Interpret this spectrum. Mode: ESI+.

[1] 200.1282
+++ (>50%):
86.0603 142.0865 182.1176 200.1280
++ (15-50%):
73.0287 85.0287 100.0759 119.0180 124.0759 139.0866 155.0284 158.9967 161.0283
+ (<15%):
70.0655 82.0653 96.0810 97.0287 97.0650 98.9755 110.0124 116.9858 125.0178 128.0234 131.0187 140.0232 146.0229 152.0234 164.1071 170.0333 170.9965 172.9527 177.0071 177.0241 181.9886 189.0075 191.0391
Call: The ion is C10H18NO3+. (p = 0.99). tR 20 s.
Peaks:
  70.0655 C4H8N+
  73.0287 C3H5O2+
  82.0653 C5H8N+
  85.0287 C4H5O2+
  86.0603 C4H8NO+
  96.0810 C6H10N+
  97.0287 C5H5O2+
  97.0650 C6H9O+
  100.0759 C5H10NO+
  124.0759 C7H10NO+ loss of C3H8O2
  142.0865 C7H12NO2+ loss of C3H6O
  164.1071 C10H14NO+ loss of 2 H2O
  182.1176 C10H16NO2+ loss of H2O
  200.1280 C10H18NO3+ precursor

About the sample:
Source: Homo sapiens
Mass spectrometer: Q Exactive
Clinical group: Staphylococcus aureus device infection
Material: saliva swab
Treatment: bacteriophage therapy with antibiotics
Method: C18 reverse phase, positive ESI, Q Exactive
Extract: methanol-water (4:1)
Time: day 25
Project: Bacteriophage
